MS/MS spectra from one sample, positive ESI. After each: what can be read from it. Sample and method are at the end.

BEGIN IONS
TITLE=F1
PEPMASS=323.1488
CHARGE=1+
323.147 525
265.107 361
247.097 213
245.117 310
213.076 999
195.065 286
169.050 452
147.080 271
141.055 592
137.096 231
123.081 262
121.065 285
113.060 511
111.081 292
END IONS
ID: Likely formula C17H22O6 ([M+H]+, ion C17H23O6+). Estimated probability 0.90. Eluted at 282 s.
Fragment ions: 323.147: C17H23O6+ (precursor); 265.107: C14H17O5+; 247.097: C14H15O4+; 245.117: C15H17O3+; 213.076: C10H13O5+; 195.065: C10H11O4+; 169.050: C8H9O4+; 147.080: C10H11O+; 141.055: C7H9O3+; 137.096: C9H13O+; 123.081: C8H11O+; 121.065: C8H9O+; 113.060: C6H9O2+; 111.081: C7H11O+

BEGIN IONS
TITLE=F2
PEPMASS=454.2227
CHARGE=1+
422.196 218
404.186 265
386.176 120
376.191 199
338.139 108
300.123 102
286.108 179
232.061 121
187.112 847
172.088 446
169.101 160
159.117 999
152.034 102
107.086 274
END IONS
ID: Ion formula C26H32NO6+; adduct and structure open. Estimated probability 0.94. Eluted at 342 s.
Fragment ions: 422.196: C25H28NO5+; 404.186: C25H26NO4+; 386.176: C25H24NO3+; 376.191: C24H26NO3+; 338.139: C20H20NO4+; 300.123: C17H18NO4+; 286.108: C16H16NO4+; 232.061: C12H10NO4+; 187.112: C13H15O+; 172.088: C12H12O+•; 169.101: C13H13+; 159.117: C12H15+; 152.034: C7H6NO3+; 107.086: C8H11+

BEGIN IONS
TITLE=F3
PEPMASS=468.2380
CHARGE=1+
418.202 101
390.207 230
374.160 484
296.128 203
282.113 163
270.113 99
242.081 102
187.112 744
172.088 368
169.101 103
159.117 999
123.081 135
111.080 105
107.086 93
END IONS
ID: Likely formula C27H33NO6 ([M+H]+, ion C27H34NO6+). Estimated probability 0.79. Eluted at 295 s.
Fragment ions: 418.202: C26H28NO4+; 390.207: C25H28NO3+; 374.160: C20H24NO6+; 296.128: C18H18NO3+; 282.113: C17H16NO3+; 270.113: C16H16NO3+; 242.081: C14H12NO3+; 187.112: C13H15O+; 172.088: C12H12O+•; 169.101: C13H13+; 159.117: C12H15+; 123.081: C8H11O+; 111.080: C7H11O+; 107.086: C8H11+

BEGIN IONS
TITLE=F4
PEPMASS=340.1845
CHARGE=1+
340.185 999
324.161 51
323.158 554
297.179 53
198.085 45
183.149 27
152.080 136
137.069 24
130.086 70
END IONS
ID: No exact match. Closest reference: 3-hydroxylauroyl citrulline, CCCCCCCCCC(O)CC(=O)NC(CCCNC(N)=O)C(=O)O ([M+Na]+ 396.2469), shifted by -56.0626 (-C4H8). Ion C14H27N3NaO5+, neutral C14H27N3O5. Most simply C4H8 fewer (shorter chain), position undetermined. The scaffold is a hypothesis. Eluted at 159 s.
Fragment ions: 340.185: C14H27N3NaO5+ (precursor); 323.158: C14H24N2NaO5+; 297.179: C13H26N2NaO4+; 198.085: C6H13N3NaO3+; 152.080: C5H11N3NaO+; 137.069: C5H10N2NaO+

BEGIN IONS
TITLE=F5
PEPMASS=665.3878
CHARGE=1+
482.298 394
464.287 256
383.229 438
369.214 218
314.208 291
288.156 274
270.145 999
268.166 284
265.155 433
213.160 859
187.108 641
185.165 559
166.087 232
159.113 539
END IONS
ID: Likely formula C32H52N6O9 ([M+H]+, ion C32H53N6O9+). Estimated probability 1.00. Eluted at 258 s.
Fragment ions: 482.298: C23H40N5O6+; 314.208: C15H28N3O4+; 288.156: C12H22N3O5+; 270.145: C12H20N3O4+; 268.166: C13H22N3O3+; 265.155: C14H21N2O3+; 213.160: C11H21N2O2+; 187.108: C8H15N2O3+; 185.165: C10H21N2O+; 166.087: C9H12NO2+; 159.113: C7H15N2O2+

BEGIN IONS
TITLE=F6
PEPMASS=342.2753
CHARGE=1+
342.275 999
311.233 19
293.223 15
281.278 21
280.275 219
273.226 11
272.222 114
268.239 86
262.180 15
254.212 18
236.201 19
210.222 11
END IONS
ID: Likely formula C18H35N3O3 ([M+H]+, ion C18H36N3O3+). Estimated probability 0.86. Eluted at 250 s.
Fragment ions: 342.275: C18H36N3O3+ (precursor); 311.233: C17H31N2O3+; 293.223: C17H29N2O2+; 280.275: C17H34N3+; 272.222: C15H30NO3+; 268.239: C15H30N3O+; 254.212: C15H28NO2+; 236.201: C15H26NO+; 210.222: C14H28N+

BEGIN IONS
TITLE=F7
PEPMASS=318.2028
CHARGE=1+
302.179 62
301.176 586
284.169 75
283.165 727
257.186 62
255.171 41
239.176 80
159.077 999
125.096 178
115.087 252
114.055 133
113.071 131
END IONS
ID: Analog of 3-hydroxybutyroyl citrulline (CC(O)CC(=O)NC(CCCNC(N)=O)C(=O)O); mass difference +56.0626, +C4H8. So [M+H]+ of C14H27N3O5. The scaffold is a hypothesis. Eluted at 158 s.
Fragment ions: 301.176: C14H25N2O5+; 283.165: C14H23N2O4+; 257.186: C13H25N2O3+; 255.171: C13H23N2O3+; 239.176: C13H23N2O2+; 159.077: C6H11N2O3+; 125.096: C8H13O+; 115.087: C5H11N2O+; 114.055: C5H8NO2+; 113.071: C5H9N2O+

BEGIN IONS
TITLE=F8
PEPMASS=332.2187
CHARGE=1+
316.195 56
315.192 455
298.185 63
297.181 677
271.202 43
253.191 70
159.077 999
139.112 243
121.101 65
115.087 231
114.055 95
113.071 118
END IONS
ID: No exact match. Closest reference: 3-hydroxydecenoyl citrulline, CCCCCCCC(O)CC(=O)NC(CCCNC(N)=O)C(=O)O ([M+H]+ 346.2336), shifted by -14.0157 (-CH2). So [M+H]+ of C15H29N3O5. Most simply one CH2 fewer (demethylated form or lower homolog), position undetermined. The formula is firmer than the structure. Eluted at 200 s.
Fragment ions: 315.192: C15H27N2O5+; 297.181: C15H25N2O4+; 271.202: C14H27N2O3+; 253.191: C14H25N2O2+; 159.077: C6H11N2O3+; 139.112: C9H15O+; 121.101: C9H13+; 115.087: C5H11N2O+; 114.055: C5H8NO2+; 113.071: C5H9N2O+

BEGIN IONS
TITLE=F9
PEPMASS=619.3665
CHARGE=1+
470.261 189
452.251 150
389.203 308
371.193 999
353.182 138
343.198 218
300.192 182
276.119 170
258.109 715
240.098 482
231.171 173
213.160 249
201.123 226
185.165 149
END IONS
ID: Likely formula C27H50N6O10 ([M+H]+, ion C27H51N6O10+). Estimated probability 0.99. Eluted at 221 s.
Fragment ions: 470.261: C21H36N5O7+; 452.251: C20H38NO10+; 389.203: C16H29N4O7+; 300.192: C14H26N3O4+; 276.119: C10H18N3O6+; 258.109: C10H16N3O5+; 240.098: C10H14N3O4+; 231.171: C11H23N2O3+; 213.160: C11H21N2O2+; 201.123: C9H17N2O3+; 185.165: C10H21N2O+

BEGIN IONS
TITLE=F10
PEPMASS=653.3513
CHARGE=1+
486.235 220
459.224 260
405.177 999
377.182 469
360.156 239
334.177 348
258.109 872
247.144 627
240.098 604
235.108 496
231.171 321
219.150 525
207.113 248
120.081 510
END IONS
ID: Likely formula C30H48N6O10 ([M+H]+, ion C30H49N6O10+). Class: Carboxylic acids and derivatives. Estimated probability 0.99. Eluted at 234 s.
Fragment ions: 486.235: C23H36NO10+; 360.156: C18H22N3O5+; 334.177: C17H24N3O4+; 258.109: C10H16N3O5+; 247.144: C14H19N2O2+; 240.098: C10H14N3O4+; 235.108: C12H15N2O3+; 231.171: C11H23N2O3+; 219.150: C13H19N2O+; 207.113: C11H15N2O2+; 120.081: C8H10N+

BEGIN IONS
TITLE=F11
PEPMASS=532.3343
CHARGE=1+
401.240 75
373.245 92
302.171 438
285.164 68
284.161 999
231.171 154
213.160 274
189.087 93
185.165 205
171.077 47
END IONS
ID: Likely formula C24H45N5O8 ([M+H]+, ion C24H46N5O8+). Class: Carboxylic acids and derivatives. Estimated probability 1.00. Eluted at 224 s.
Fragment ions: 401.240: C18H33N4O6+; 373.245: C17H33N4O5+; 302.171: C13H24N3O5+; 284.161: C13H22N3O4+; 231.171: C11H23N2O3+; 213.160: C11H21N2O2+; 189.087: C7H13N2O4+; 185.165: C10H21N2O+; 171.077: C7H11N2O3+

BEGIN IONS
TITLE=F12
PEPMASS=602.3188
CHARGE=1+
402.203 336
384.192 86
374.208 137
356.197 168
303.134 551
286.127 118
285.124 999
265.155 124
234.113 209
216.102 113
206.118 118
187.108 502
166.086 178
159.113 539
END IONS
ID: Likely formula C30H40N4O8 ([M+NH4]+, ion C30H44N5O8+). Class: Carboxylic acids and derivatives. This ion alone may not settle the call. Estimated probability 0.91. Eluted at 300 s.
Fragment ions: 402.203: C21H28N3O5+; 384.192: C21H26N3O4+; 374.208: C20H28N3O4+; 356.197: C20H26N3O3+; 303.134: C16H19N2O4+; 285.124: C16H17N2O3+; 265.155: C14H21N2O3+; 234.113: C13H16NO3+; 216.102: C13H14NO2+; 206.118: C12H16NO2+; 187.108: C8H15N2O3+; 166.086: C9H12NO2+; 159.113: C7H15N2O2+

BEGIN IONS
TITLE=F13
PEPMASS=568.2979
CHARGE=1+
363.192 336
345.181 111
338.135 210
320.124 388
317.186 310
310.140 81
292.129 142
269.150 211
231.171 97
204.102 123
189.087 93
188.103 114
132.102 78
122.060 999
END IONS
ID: Likely formula C26H41N5O9 ([M+H]+, ion C26H42N5O9+). Class: Carboxylic acids and derivatives. Estimated probability 0.97. Eluted at 199 s.
Fragment ions: 363.192: C19H27N2O5+; 345.181: C19H25N2O4+; 338.135: C15H20N3O6+; 320.124: C15H18N3O5+; 317.186: C18H25N2O3+; 310.140: C14H20N3O5+; 292.129: C14H18N3O4+; 269.150: C13H21N2O4+; 231.171: C11H23N2O3+; 204.102: C12H14NO2+; 189.087: C7H13N2O4+; 188.103: C7H14N3O3+; 132.102: C6H14NO2+; 122.060: C7H8NO+

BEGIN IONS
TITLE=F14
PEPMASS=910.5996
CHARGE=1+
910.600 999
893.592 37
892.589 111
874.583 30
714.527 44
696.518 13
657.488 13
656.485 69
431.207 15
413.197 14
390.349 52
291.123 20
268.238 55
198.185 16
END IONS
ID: No annotation. Eluted at 293 s.

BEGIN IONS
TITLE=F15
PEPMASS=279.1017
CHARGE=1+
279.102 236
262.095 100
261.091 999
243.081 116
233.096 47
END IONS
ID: Ion formula C18H15O3+; adduct and structure open. Estimated probability 1.00. Eluted at 244 s.
Fragment ions: 279.102: C18H15O3+ (precursor); 261.091: C18H13O2+; 243.081: C18H11O+; 233.096: C17H13O+

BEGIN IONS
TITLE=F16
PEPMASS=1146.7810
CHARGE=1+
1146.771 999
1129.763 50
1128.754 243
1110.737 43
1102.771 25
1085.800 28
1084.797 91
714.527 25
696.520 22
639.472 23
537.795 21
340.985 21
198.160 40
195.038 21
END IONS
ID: Unknown. Eluted at 295 s.

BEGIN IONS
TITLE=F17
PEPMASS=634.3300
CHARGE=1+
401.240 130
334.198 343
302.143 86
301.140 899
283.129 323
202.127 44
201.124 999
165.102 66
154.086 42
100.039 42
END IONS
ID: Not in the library, but it fragments like MFO-1 (CC(=O)N(O)CCCCCNC(=O)CCC(=O)N(O)CCCCCNC(=O)CCC(=O)N(O)CCCCC(=O)O) offset by +58.0055 = +C2H2O2. That gives C27H47N5O12 ([M+H]+). The formula is firmer than the structure. Eluted at 173 s.
Fragment ions: 334.198: C14H28N3O6+; 301.140: C13H21N2O6+; 283.129: C13H19N2O5+; 201.124: C9H17N2O3+; 165.102: C9H13N2O+; 154.086: C8H12NO2+; 100.039: C4H6NO2+

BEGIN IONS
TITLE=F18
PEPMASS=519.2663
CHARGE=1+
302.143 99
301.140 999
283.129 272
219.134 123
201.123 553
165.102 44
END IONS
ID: Likely formula C22H38N4O10 ([M+H]+, ion C22H39N4O10+). Class: Fatty Acyls. Estimated probability 0.97. Eluted at 152 s.
Possible structures for C22H38N4O10 [M+H]+ (probability): 22% O=C(O)CCC(=O)NCCCCCN(O)C(=O)CCC(=O)NCCCCCN(O)C(=O)CCC(=O)O (in silico); 78% something else
Fragment ions: 301.140: C13H21N2O6+; 283.129: C13H19N2O5+; 219.134: C9H19N2O4+; 201.123: C9H17N2O3+; 165.102: C9H13N2O+

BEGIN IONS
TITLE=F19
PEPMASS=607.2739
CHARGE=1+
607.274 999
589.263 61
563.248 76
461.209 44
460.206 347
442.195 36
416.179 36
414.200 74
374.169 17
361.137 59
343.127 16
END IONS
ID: Likely formula C30H40N4O8 ([M+Na]+, ion C30H40N4NaO8+). Class: Carboxylic acids and derivatives. Estimated probability 0.98. Eluted at 299 s.
Fragment ions: 607.274: C30H40N4NaO8+ (precursor); 589.263: C30H38N4NaO7+; 460.206: C21H31N3NaO7+; 442.195: C21H29N3NaO6+; 416.179: C19H27N3NaO6+; 414.200: C20H29N3NaO5+; 374.169: C17H25N3NaO5+

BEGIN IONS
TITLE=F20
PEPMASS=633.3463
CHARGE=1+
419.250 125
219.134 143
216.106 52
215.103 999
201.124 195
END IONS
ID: Likely formula C27H48N6O11 ([M+H]+, ion C27H49N6O11+). Class: Fatty Acyls. Estimated probability 0.97. Eluted at 201 s.
Possible structures for C27H48N6O11 [M+H]+ (probability): 14% O=C(O)CCC(=O)NCCCCCN(O)C(=O)CCC(=O)NCCCCCN(O)C(=O)CCC(=O)NCCCCC[N+](=O)[O-] (in silico); 3% CC(=O)N(O)CCCNC(=O)CCC(=O)N(O)CCCCCNC(=O)CCC(=O)N(O)CCCCCNC(=O)CCC(=O)O (in silico); 83% something else
Fragment ions: 419.250: C18H35N4O7+; 219.134: C9H19N2O4+; 215.103: C9H15N2O4+; 201.124: C9H17N2O3+

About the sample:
Sample origin: Streptomyces sp.
Acquired on: Q Exactive
This injection: method: C18 reversed phase, positive mode DDA, Q Exactive; extract: methanol; time: 14 days; medium: ISP-2 agar; material: culture extract
Data set: 100 actinobacteria strains in ISP-2 media
Keywords: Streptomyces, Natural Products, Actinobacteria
